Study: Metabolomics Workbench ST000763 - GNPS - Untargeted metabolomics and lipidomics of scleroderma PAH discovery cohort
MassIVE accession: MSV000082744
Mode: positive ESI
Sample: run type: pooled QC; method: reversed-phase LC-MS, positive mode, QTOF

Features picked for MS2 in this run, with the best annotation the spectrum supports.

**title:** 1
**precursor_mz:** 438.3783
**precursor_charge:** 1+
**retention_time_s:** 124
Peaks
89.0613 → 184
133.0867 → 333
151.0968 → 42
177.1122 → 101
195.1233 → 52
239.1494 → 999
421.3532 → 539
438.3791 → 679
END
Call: Likely formula C23H48O6 ([M+NH4]+, ion C23H52NO6+). Likely class: Organooxygen compounds. Confidence 0.98.
Chance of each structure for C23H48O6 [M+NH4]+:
  2-[2-[2-[2-(2-tridecoxyethoxy)ethoxy]ethoxy]ethoxy]ethanol, CCCCCCCCCCCCCOCCOCCOCCOCCOCCO: 0.20
  CCCCCCCCCCCC(C)OCCOCCOCCOCCOCCO (in silico): 0.08
  CC(C)CC(C)CCCC(C)CCOCCOCCOCCOCCOCCO: 0.03
  other: 0.69
Annotated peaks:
  438.3791 C23H52NO6+ (precursor)
  421.3532 C23H49O6+ (NH3 lost)
  239.1494 C10H23O6+
  195.1233 C8H19O5+
  151.0968 C6H15O4+

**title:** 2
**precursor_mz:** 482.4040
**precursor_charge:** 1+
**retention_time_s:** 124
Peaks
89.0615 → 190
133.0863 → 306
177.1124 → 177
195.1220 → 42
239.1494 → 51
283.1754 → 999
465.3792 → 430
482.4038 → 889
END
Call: Likely formula C25H52O7 ([M+NH4]+, ion C25H56NO7+). Likely class: Organooxygen compounds. Confidence 0.94.
Chance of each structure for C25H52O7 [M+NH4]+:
  CCCCCCCCCCCCCOCCOCCOCCOCCOCCOCCO: 0.22
  CCCCCCCCCCCC(C)OCCOCCOCCOCCOCCOCCO (in silico): 0.10
  other: 0.68
Annotated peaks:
  482.4038 C25H56NO7+ (precursor)
  465.3792 C25H53O7+ (NH3 lost)
  283.1754 C12H27O7+
  239.1494 C10H23O6+
  195.1220 C8H19O5+

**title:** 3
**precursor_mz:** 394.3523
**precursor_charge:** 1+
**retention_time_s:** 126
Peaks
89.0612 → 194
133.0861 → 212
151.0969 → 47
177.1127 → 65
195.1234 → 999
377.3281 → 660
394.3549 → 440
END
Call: Likely formula C21H44O5 ([M+NH4]+, ion C21H48NO5+). Likely class: Organooxygen compounds. Confidence 0.95.
Chance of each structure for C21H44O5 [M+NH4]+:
  2-[2-[2-(2-tridecoxyethoxy)ethoxy]ethoxy]ethanol, CCCCCCCCCCCCCOCCOCCOCCOCCO: 0.26
  2-[2-[2-[2-(11-methyldodecoxy)ethoxy]ethoxy]ethoxy]ethanol, CC(C)CCCCCCCCCCOCCOCCOCCOCCO: 0.03
  other: 0.71
Annotated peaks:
  394.3549 C21H48NO5+ (precursor)
  377.3281 C21H45O5+ (NH3 lost)
  195.1234 C8H19O5+
  151.0969 C6H15O4+

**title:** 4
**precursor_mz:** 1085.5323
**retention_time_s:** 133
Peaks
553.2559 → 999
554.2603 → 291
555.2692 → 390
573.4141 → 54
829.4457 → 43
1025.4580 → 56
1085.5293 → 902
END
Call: Unassigned.

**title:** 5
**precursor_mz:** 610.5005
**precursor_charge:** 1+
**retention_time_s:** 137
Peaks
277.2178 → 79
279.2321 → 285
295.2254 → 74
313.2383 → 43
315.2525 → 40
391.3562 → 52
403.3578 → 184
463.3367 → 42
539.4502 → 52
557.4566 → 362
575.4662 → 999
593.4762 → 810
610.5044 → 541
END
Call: Likely formula C36H64O6 ([M+NH4]+, ion C36H68NO6+). Confidence 0.98.
Annotated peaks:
  610.5044 C36H68NO6+ (precursor)
  593.4762 C36H65O6+ (NH3 lost)
  575.4662 C36H63O5+ (H2O + NH3 lost)
  557.4566 C36H61O4+ (2 H2O + NH3 lost)
  403.3578 C27H47O2+
  391.3562 C26H47O2+
  315.2525 C18H35O4+
  313.2383 C18H33O4+
  295.2254 C18H31O3+
  279.2321 C18H31O2+
  277.2178 C18H29O2+

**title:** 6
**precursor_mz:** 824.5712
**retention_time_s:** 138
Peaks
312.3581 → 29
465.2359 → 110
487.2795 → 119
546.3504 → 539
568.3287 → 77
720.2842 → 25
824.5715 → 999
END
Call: Unknown.

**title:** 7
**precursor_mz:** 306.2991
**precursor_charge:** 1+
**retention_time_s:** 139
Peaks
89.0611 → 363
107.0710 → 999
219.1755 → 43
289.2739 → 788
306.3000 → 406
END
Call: Likely formula C17H36O3 ([M+NH4]+, ion C17H40NO3+). Likely class: Organooxygen compounds. Confidence 0.95.
Chance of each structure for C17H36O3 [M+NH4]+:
  2-(2-tridecoxyethoxy)ethanol, CCCCCCCCCCCCCOCCOCCO: 0.44
  2-[2-(11-methyldodecoxy)ethoxy]ethanol, CC(C)CCCCCCCCCCOCCOCCO: 0.03
  other: 0.53
Annotated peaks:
  306.3000 C17H40NO3+ (precursor)
  289.2739 C17H37O3+ (NH3 lost)
  107.0710 C4H11O3+

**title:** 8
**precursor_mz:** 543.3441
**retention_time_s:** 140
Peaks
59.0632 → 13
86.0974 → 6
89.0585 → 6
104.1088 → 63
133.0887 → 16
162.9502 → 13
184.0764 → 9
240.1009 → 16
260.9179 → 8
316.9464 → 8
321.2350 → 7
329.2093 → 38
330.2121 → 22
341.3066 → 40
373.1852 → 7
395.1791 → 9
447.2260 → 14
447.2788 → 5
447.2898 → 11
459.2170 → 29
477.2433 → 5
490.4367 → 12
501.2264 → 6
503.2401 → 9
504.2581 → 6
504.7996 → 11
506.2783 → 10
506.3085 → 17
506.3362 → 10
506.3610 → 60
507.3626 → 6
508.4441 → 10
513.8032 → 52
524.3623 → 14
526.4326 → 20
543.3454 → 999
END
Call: Unknown.
